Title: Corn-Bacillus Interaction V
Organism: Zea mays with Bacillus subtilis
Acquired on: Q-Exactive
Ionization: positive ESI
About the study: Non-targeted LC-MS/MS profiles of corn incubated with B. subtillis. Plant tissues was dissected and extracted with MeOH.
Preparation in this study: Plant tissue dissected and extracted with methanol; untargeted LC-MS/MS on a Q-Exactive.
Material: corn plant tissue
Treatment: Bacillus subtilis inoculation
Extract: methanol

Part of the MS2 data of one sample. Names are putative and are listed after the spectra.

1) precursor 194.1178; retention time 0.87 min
<p m="84.081" h="5"/> C5H10N+; <p m="86.097" h="2"/> C5H12N+; <p m="89.060" h="2"/>; <p m="95.049" h="2"/>; <p m="105.070" h="2"/>; <p m="107.049" h="4"/> C7H7O+ loss of C4H9NO; <p m="109.959" h="2"/>; <p m="113.964" h="2"/>; <p m="122.060" h="3"/> C7H8NO+ loss of C4H8O; <p m="123.044" h="3"/> C7H7O2+ loss of C4H9N; <p m="133.065" h="2"/> C9H9O+ loss of C2H7NO; <p m="135.044" h="57"/> C8H7O2+ loss of C3H9N; <p m="136.048" h="6"/>; <p m="136.075" h="2"/>; <p m="137.047" h="2"/>; <p m="139.063" h="3"/>; <p m="140.071" h="5"/> C7H10NO2+ loss of C4H6; <p m="144.102" h="4"/> C7H14NO2+ loss of C4H2; <p m="149.961" h="3"/>; <p m="150.055" h="32"/> C8H8NO2+ loss of C3H8; <p m="161.060" h="4"/>; <p m="161.129" h="2"/>; <p m="166.050" h="3"/>; <p m="170.973" h="3"/>; <p m="172.953" h="3"/>; <p m="177.055" h="2"/>; <p m="178.050" h="47"/>; <p m="194.118" h="100"/> C11H16NO2+ precursor
2) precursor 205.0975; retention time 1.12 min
<p m="118.065" h="10"/> C8H8N+ loss of C3H5NO2; <p m="130.065" h="1"/> C9H8N+ loss of C2H5NO2; <p m="132.081" h="5"/> C9H10N+ loss of C2H3NO2; <p m="142.065" h="1"/> C10H8N+ loss of CH5NO2; <p m="143.073" h="1"/>; <p m="144.081" h="13"/> C10H10N+ loss of CH3NO2; <p m="145.084" h="2"/>; <p m="146.060" h="81"/> C9H8NO+ loss of C2H5NO; <p m="147.064" h="9"/>; <p m="159.092" h="9"/> C10H11N2+ loss of CH2O2; <p m="160.095" h="1"/>; <p m="170.060" h="5"/> C11H8NO+ loss of H2O + NH3; <p m="188.071" h="100"/> C11H10NO2+ loss of NH3; <p m="189.074" h="16"/>
3) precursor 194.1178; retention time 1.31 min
<p m="84.081" h="2"/>; <p m="86.097" h="4"/> C5H12N+; <p m="93.070" h="2"/>; <p m="95.049" h="2"/>; <p m="107.049" h="5"/> C7H7O+ loss of C4H9NO; <p m="109.959" h="2"/>; <p m="113.964" h="2"/>; <p m="122.060" h="2"/>; <p m="123.044" h="2"/>; <p m="133.065" h="1"/>; <p m="134.024" h="2"/>; <p m="135.044" h="60"/> C8H7O2+ loss of C3H9N; <p m="136.048" h="6"/>; <p m="136.076" h="1"/>; <p m="139.063" h="3"/>; <p m="140.071" h="4"/> C7H10NO2+ loss of C4H6; <p m="141.971" h="2"/>; <p m="144.102" h="1"/>; <p m="149.060" h="1"/>; <p m="149.962" h="2"/>; <p m="150.055" h="26"/> C8H8NO2+ loss of C3H8; <p m="161.060" h="1"/>; <p m="166.050" h="3"/>; <p m="170.973" h="3"/>; <p m="172.953" h="2"/>; <p m="172.977" h="1"/>; <p m="178.050" h="36"/>; <p m="194.118" h="100"/> C11H16NO2+ precursor
4) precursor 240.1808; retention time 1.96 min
<p m="89.060" h="3"/>; <p m="103.075" h="100"/> C5H11O2+; <p m="104.079" h="7"/>; <p m="133.086" h="3"/>; <p m="147.102" h="20"/> C7H15O3+ loss of C3H11NO2; <p m="148.105" h="2"/>; <p m="223.154" h="16"/> C10H23O5+ loss of NH3; <p m="224.158" h="2"/>; <p m="240.181" h="1"/> C10H26NO5+ precursor
5) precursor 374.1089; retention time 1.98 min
<p m="85.029" h="4"/> C4H5O2+; <p m="86.097" h="2"/>; <p m="95.049" h="6"/> C6H7O+; <p m="97.029" h="1"/>; <p m="110.060" h="10"/> C6H8NO+; <p m="122.060" h="4"/> C7H8NO+; <p m="123.044" h="6"/>; <p m="127.039" h="1"/>; <p m="138.055" h="7"/> C7H8NO2+; <p m="141.055" h="1"/>; <p m="149.047" h="2"/>; <p m="151.027" h="2"/>; <p m="166.050" h="100"/> C8H8NO3+; <p m="167.053" h="11"/>; <p m="178.050" h="4"/> C9H8NO3+; <p m="194.045" h="96"/> C9H8NO4+; <p m="195.048" h="12"/>; <p m="212.055" h="8"/> C9H10NO5+; <p m="213.059" h="1"/>
6) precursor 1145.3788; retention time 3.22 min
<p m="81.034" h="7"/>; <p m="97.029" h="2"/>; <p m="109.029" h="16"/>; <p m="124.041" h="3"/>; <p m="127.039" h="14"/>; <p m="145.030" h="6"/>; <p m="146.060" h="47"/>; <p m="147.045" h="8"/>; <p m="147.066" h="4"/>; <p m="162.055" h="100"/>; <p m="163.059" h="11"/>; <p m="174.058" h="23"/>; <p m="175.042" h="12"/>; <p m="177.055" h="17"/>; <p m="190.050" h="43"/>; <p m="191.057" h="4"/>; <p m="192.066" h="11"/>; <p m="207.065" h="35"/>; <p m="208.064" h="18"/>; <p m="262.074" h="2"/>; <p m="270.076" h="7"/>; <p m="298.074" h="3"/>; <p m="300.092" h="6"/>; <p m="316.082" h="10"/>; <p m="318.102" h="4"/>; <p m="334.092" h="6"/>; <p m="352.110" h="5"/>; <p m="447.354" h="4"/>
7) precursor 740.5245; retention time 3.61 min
<p m="79.055" h="9"/> C6H7+; <p m="81.070" h="44"/> C6H9+; <p m="83.086" h="8"/> C6H11+; <p m="91.055" h="10"/> C7H7+; <p m="93.070" h="14"/> C7H9+; <p m="95.086" h="39"/> C7H11+; <p m="105.071" h="4"/> C8H9+; <p m="107.087" h="11"/>; <p m="109.030" h="12"/>; <p m="109.101" h="21"/> C8H13+; <p m="119.087" h="4"/>; <p m="121.103" h="12"/>; <p m="123.118" h="12"/>; <p m="127.040" h="7"/>; <p m="133.103" h="8"/>; <p m="135.118" h="8"/>; <p m="137.134" h="7"/>; <p m="146.062" h="10"/>; <p m="147.045" h="7"/>; <p m="162.055" h="17"/> C9H8NO2+; <p m="177.057" h="13"/> C13H7N+•; <p m="207.068" h="10"/>; <p m="263.241" h="7"/>; <p m="306.279" h="19"/> C20H36NO+; <p m="337.278" h="7"/>; <p m="599.504" h="100"/> C39H67O4+; <p m="600.507" h="50"/>; <p m="601.523" h="9"/>
8) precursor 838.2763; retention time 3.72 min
<p m="81.034" h="1"/>; <p m="109.028" h="10"/> C6H5O2+; <p m="117.034" h="2"/>; <p m="127.039" h="5"/> C6H7O3+; <p m="145.028" h="14"/> C9H5O2+; <p m="146.034" h="1"/>; <p m="146.060" h="2"/>; <p m="162.055" h="2"/>; <p m="177.055" h="100"/> C10H9O3+; <p m="178.058" h="11"/>; <p m="207.068" h="1"/>; <p m="285.080" h="2"/>; <p m="303.086" h="17"/> C16H15O6+; <p m="304.090" h="2"/>; <p m="515.154" h="5"/> C26H27O11+; <p m="516.160" h="2"/>
9) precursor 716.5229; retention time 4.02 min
<p m="79.055" h="4"/>; <p m="81.071" h="23"/> C6H9+; <p m="83.086" h="7"/> C6H11+; <p m="85.102" h="5"/> C6H13+; <p m="91.055" h="5"/> C7H7+; <p m="95.086" h="40"/> C7H11+; <p m="97.102" h="4"/>; <p m="107.087" h="7"/>; <p m="109.102" h="18"/>; <p m="111.864" h="4"/>; <p m="119.138" h="3"/>; <p m="121.102" h="6"/>; <p m="123.118" h="6"/>; <p m="146.061" h="4"/>; <p m="162.057" h="5"/>; <p m="176.869" h="4"/>; <p m="177.056" h="4"/> C10H9O3+; <p m="206.904" h="4"/>; <p m="301.106" h="4"/>; <p m="444.659" h="4"/>; <p m="458.050" h="4"/>; <p m="555.152" h="4"/>; <p m="573.658" h="5"/>; <p m="575.504" h="100"/> C37H67O4+; <p m="576.509" h="59"/> C33H71NO4P+; <p m="577.520" h="5"/> C37H69O4+
10) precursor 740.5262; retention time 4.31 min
<p m="79.055" h="8"/> C6H7+; <p m="81.070" h="41"/> C6H9+; <p m="83.086" h="8"/> C6H11+; <p m="91.055" h="5"/> C7H7+; <p m="93.070" h="16"/> C7H9+; <p m="95.086" h="43"/> C7H11+; <p m="97.102" h="3"/>; <p m="105.071" h="3"/>; <p m="107.087" h="7"/> C8H11+; <p m="109.101" h="19"/> C8H13+; <p m="119.087" h="6"/>; <p m="121.103" h="8"/>; <p m="123.117" h="14"/> C9H15+; <p m="133.103" h="6"/>; <p m="147.118" h="6"/>; <p m="161.135" h="3"/>; <p m="163.150" h="2"/>; <p m="175.150" h="3"/>; <p m="263.241" h="9"/>; <p m="306.278" h="17"/> C20H36NO+; <p m="307.286" h="3"/>; <p m="337.280" h="8"/>; <p m="447.354" h="3"/>; <p m="551.514" h="7"/>; <p m="552.514" h="3"/>; <p m="599.503" h="100"/> C39H67O4+; <p m="600.508" h="57"/>; <p m="601.514" h="11"/>
11) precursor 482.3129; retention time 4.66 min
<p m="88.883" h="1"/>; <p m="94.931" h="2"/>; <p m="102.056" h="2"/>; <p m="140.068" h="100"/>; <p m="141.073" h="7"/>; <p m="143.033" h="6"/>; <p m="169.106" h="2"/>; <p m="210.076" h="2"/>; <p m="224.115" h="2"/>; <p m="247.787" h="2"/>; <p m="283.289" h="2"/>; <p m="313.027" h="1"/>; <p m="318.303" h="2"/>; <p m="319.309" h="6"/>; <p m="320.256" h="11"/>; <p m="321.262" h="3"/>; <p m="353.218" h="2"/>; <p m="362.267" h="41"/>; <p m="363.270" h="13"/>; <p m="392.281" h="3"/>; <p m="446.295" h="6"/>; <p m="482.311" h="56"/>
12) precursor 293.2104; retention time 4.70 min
<p m="79.054" h="4"/>; <p m="81.034" h="5"/> C5H5O+; <p m="81.070" h="8"/> C6H9+; <p m="91.054" h="5"/> C7H7+; <p m="93.070" h="8"/> C7H9+; <p m="95.049" h="14"/> C6H7O+; <p m="95.086" h="9"/> C7H11+; <p m="99.081" h="13"/> C6H11O+; <p m="105.070" h="4"/> C8H9+; <p m="107.086" h="5"/> C8H11+; <p m="109.101" h="5"/> C8H13+; <p m="119.086" h="6"/> C9H11+; <p m="121.101" h="5"/> C9H13+; <p m="133.101" h="6"/> C10H13+; <p m="137.096" h="4"/> C9H13O+; <p m="147.117" h="3"/>; <p m="149.096" h="4"/>; <p m="151.112" h="100"/> C10H15O+; <p m="152.115" h="11"/>; <p m="159.117" h="5"/> C12H15+; <p m="161.096" h="4"/>; <p m="163.112" h="6"/> C11H15O+; <p m="165.128" h="4"/>; <p m="177.128" h="12"/> C12H17O+; <p m="223.133" h="3"/>; <p m="275.200" h="12"/> C18H27O2+ loss of H2O; <p m="277.216" h="5"/>; <p m="293.211" h="34"/> C18H29O3+ precursor
13) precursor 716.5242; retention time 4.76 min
<p m="79.055" h="2"/>; <p m="81.070" h="37"/> C6H9+; <p m="83.086" h="14"/> C6H11+; <p m="85.102" h="11"/> C6H13+; <p m="93.070" h="9"/> C7H9+; <p m="95.086" h="42"/> C7H11+; <p m="96.089" h="2"/>; <p m="97.102" h="5"/> C7H13+; <p m="105.070" h="3"/>; <p m="107.086" h="5"/> C8H11+; <p m="109.101" h="23"/> C8H13+; <p m="121.102" h="8"/> C9H13+; <p m="123.118" h="14"/>; <p m="135.118" h="4"/>; <p m="147.118" h="3"/>; <p m="151.044" h="2"/>; <p m="173.023" h="4"/>; <p m="197.145" h="2"/>; <p m="263.239" h="4"/>; <p m="306.282" h="5"/>; <p m="316.289" h="12"/>; <p m="356.811" h="3"/>; <p m="384.182" h="2"/>; <p m="447.353" h="4"/>; <p m="575.503" h="100"/> C37H67O4+; <p m="576.507" h="40"/>; <p m="577.523" h="9"/>; <p m="600.517" h="4"/>
14) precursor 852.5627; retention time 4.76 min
<p m="79.055" h="3"/>; <p m="81.070" h="29"/> C6H9+; <p m="82.074" h="2"/>; <p m="83.086" h="8"/> C6H11+; <p m="85.102" h="3"/>; <p m="86.098" h="2"/>; <p m="93.071" h="4"/>; <p m="95.086" h="30"/> C7H11+; <p m="97.102" h="9"/> C7H13+; <p m="105.070" h="2"/>; <p m="107.087" h="3"/>; <p m="109.101" h="16"/> C8H13+; <p m="121.102" h="3"/>; <p m="123.118" h="11"/>; <p m="137.133" h="3"/>; <p m="160.136" h="2"/>; <p m="209.019" h="2"/>; <p m="212.097" h="2"/>; <p m="239.238" h="3"/>; <p m="263.239" h="4"/>; <p m="337.278" h="2"/>; <p m="447.351" h="4"/>; <p m="575.504" h="100"/> C37H67O4+; <p m="576.508" h="50"/>; <p m="577.526" h="11"/>; <p m="645.549" h="2"/>; <p m="707.043" h="2"/>; <p m="819.829" h="2"/>
15) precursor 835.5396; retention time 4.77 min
<p m="79.055" h="4"/> C6H7+; <p m="81.070" h="34"/> C6H9+; <p m="82.074" h="2"/>; <p m="83.086" h="11"/> C6H11+; <p m="85.102" h="12"/> C6H13+; <p m="93.071" h="6"/> C7H9+; <p m="95.086" h="34"/> C7H11+; <p m="96.089" h="3"/>; <p m="97.102" h="7"/>; <p m="109.101" h="21"/> C8H13+; <p m="119.087" h="3"/>; <p m="121.102" h="3"/>; <p m="123.118" h="13"/>; <p m="133.103" h="4"/>; <p m="135.119" h="3"/>; <p m="137.134" h="2"/>; <p m="239.237" h="5"/> C16H31O+; <p m="263.240" h="4"/>; <p m="265.853" h="2"/>; <p m="313.276" h="7"/>; <p m="407.247" h="3"/>; <p m="447.354" h="4"/>; <p m="537.316" h="2"/>; <p m="575.504" h="100"/> C37H67O4+; <p m="576.508" h="49"/>; <p m="577.523" h="10"/> C37H69O4+; <p m="699.373" h="11"/>; <p m="700.358" h="5"/>
16) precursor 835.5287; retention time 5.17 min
<p m="79.054" h="9"/> C6H7+; <p m="81.070" h="45"/> C6H9+; <p m="83.086" h="15"/> C6H11+; <p m="85.101" h="12"/> C6H13+; <p m="86.097" h="7"/>; <p m="93.070" h="10"/> C7H9+; <p m="95.086" h="51"/> C7H11+; <p m="97.101" h="10"/> C7H13+; <p m="104.107" h="27"/>; <p m="107.086" h="7"/> C8H11+; <p m="109.101" h="24"/> C8H13+; <p m="119.086" h="5"/> C9H11+; <p m="121.101" h="8"/> C9H13+; <p m="123.117" h="13"/> C9H15+; <p m="133.101" h="6"/> C10H13+; <p m="135.117" h="5"/> C10H15+; <p m="137.132" h="7"/> C10H17+; <p m="146.982" h="7"/>; <p m="147.117" h="5"/> C11H15+; <p m="239.237" h="5"/> C16H31O+; <p m="263.237" h="5"/> C18H31O+; <p m="313.273" h="9"/> C19H37O3+; <p m="447.347" h="6"/> C28H47O4+; <p m="459.248" h="16"/>; <p m="518.322" h="13"/>; <p m="575.503" h="100"/> C37H67O4+; <p m="576.507" h="48"/>; <p m="577.513" h="9"/>
17) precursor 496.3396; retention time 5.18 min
<p m="86.097" h="16"/> C5H12N+; <p m="104.107" h="77"/> C5H14NO+; <p m="105.110" h="4"/>; <p m="125.000" h="7"/> C2H6O4P+; <p m="184.073" h="100"/> C5H15NO4P+; <p m="185.077" h="6"/>; <p m="258.110" h="1"/>; <p m="313.273" h="2"/>; <p m="478.329" h="6"/> C24H49NO6P+ loss of H2O; <p m="479.333" h="2"/>; <p m="496.340" h="15"/> C24H51NO7P+ precursor
18) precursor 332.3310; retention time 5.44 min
<p m="85.101" h="1"/>; <p m="89.060" h="2"/>; <p m="91.054" h="48"/> C7H7+; <p m="92.058" h="4"/>; <p m="151.097" h="1"/>; <p m="240.269" h="26"/> C16H34N+ loss of C7H8; <p m="241.272" h="5"/>; <p m="332.331" h="100"/> C23H42N+ precursor
19) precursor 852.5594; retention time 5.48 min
<p m="79.054" h="3"/>; <p m="81.070" h="27"/> C6H9+; <p m="83.086" h="10"/> C6H11+; <p m="85.101" h="8"/> C6H13+; <p m="91.054" h="3"/>; <p m="93.070" h="5"/> C7H9+; <p m="95.086" h="27"/> C7H11+; <p m="97.101" h="5"/> C7H13+; <p m="105.070" h="2"/>; <p m="107.086" h="3"/>; <p m="109.101" h="14"/> C8H13+; <p m="111.118" h="2"/>; <p m="121.101" h="4"/>; <p m="123.117" h="7"/> C9H15+; <p m="133.103" h="3"/>; <p m="135.117" h="2"/>; <p m="137.132" h="4"/> C10H17+; <p m="147.117" h="2"/>; <p m="161.135" h="2"/>; <p m="184.073" h="11"/>; <p m="239.237" h="5"/> C16H31O+; <p m="263.237" h="4"/>; <p m="313.273" h="3"/>; <p m="447.347" h="3"/>; <p m="575.503" h="100"/> C37H67O4+; <p m="576.419" h="2"/>; <p m="576.507" h="48"/>; <p m="577.512" h="8"/>
20) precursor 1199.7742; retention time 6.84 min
<p m="203.143" h="8"/> C14H19O+; <p m="205.123" h="1"/>; <p m="219.175" h="100"/> C15H23O+; <p m="220.178" h="15"/>; <p m="221.182" h="1"/>; <p m="921.586" h="3"/>; <p m="922.588" h="2"/>; <p m="1199.774" h="26"/> C73H108NaO12+ precursor

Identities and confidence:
1 (194.1178): Composition C11H16NO2+; not identified further.
2 (205.0975): Level 2: Tryptophan | C11H12N2O2 | [M+H]+ | NC(Cc1c[nH]c2ccccc12)C(=O)O Alternative with the same formula: O=C(O)CNCc1c[nH]c2ccccc12.
3 (194.1178): Composition C11H16NO2+; not identified further.
4 (240.1808): Best structure, with high confidence: Tetraglyme, COCCOCCOCCOCCOC (C10H22O5, [M+NH4]+). Class: Organooxygen compounds.
Chance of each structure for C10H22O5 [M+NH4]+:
- Tetraglyme, COCCOCCOCCOCCOC 97%
- other 3%
5 (374.1089): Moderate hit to DIMBOA + O-Hex, O(C)c1ccc2c(c1)OC(OC1OC(CO)C(O)C(O)C1O)C(=O)N2O; C15H19NO10 as [M+H]+. The formula is firmer than the structure.
6 (1145.3788): No annotation.
7 (740.5245): Lipid: PE 36:4 (C41H74NO8P, [M+H]+).
8 (838.2763): Smiglaside C (Not validated), COc1cc(C=CC(=O)OCC2OC(CO)(OC3OC(COC(C)=O)C(OC(C)=O)C(O)C3OC(C)=O)C(OC(=O)C=Cc3ccc(O)c(OC)c3)C2O)ccc1O or a close isomer (C38H44O20, [M+NH4]+).
Chance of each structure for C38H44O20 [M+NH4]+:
- Smiglaside C (Not validated), COc1cc(C=CC(=O)OCC2OC(CO)(OC3OC(COC(C)=O)C(OC(C)=O)C(O)C3OC(C)=O)C(OC(=O)C=Cc3ccc(O)c(OC)c3)C2O)ccc1O 35%
- COc1cc(C=CC(=O)OCC2OC(COC(C)=O)(OC3OC(COC(C)=O)C(O)C(O)C3O)C(OC(=O)C=Cc3ccc(O)c(OC)c3)C2OC(C)=O)ccc1O 3%
- other 62%
9 (716.5229): PE 34:2, C39H74NO8P, [M+H]+; phosphatidylethanolamine by its class-specific fragments.
10 (740.5262): Fragments are those of a phosphatidylethanolamine. Mass fits PE 36:4, C41H74NO8P, as [M+H]+.
11 (482.3129): No annotation.
12 (293.2104): Composition C18H29O3+; not identified further.
13 (716.5242): Lipid: PE 34:2 (C39H74NO8P, [M+H]+). Sum composition; the individual chains are not resolved.
14 (852.5627): Level 3: PI 34:2 | C43H79O13P | [M+NH4]+.
15 (835.5396): Likely formula C43H79O13P ([M+H]+, ion C43H80O13P+). Class: Glycerophospholipids.
16 (835.5287): Likely formula C43H79O13P ([M+H]+, ion C43H80O13P+).
17 (496.3396): Lipid: LPC 16:0 (C24H50NO7P, [M+H]+). The spectrum gives chain length, not branching or attachment site.
18 (332.3310): Benzyl-dimethyl-tetradecylammonium, CCCCCCCCCCCCCC[N+](C)(C)Cc1ccccc1 or a close isomer (C23H42N, [M]+).
Chance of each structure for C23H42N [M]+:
- Benzyl-dimethyl-tetradecylammonium, CCCCCCCCCCCCCC[N+](C)(C)Cc1ccccc1 94%
- other 6%
19 (852.5594): Fragments are those of a phosphatidylinositol. Mass fits PI 34:2, C43H79O13P, as [M+NH4]+.
20 (1199.7742): Best structure, with high confidence: Antioxidant 1010, CC(C)(C)c1cc(CCC(=O)OCC(COC(=O)CCc2cc(C(C)(C)C)c(O)c(C(C)(C)C)c2)(COC(=O)CCc2cc(C(C)(C)C)c(O)c(C(C)(C)C)c2)COC(=O)CCc2cc(C(C)(C)C)c(O)c(C(C)(C)C)c2)cc(C(C)(C)C)c1O (C73H108O12, [M+Na]+). Confidence 0.96.
Chance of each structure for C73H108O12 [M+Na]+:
- Antioxidant 1010, CC(C)(C)c1cc(CCC(=O)OCC(COC(=O)CCc2cc(C(C)(C)C)c(O)c(C(C)(C)C)c2)(COC(=O)CCc2cc(C(C)(C)C)c(O)c(C(C)(C)C)c2)COC(=O)CCc2cc(C(C)(C)C)c(O)c(C(C)(C)C)c2)cc(C(C)(C)C)c1O 96%
- other 4%
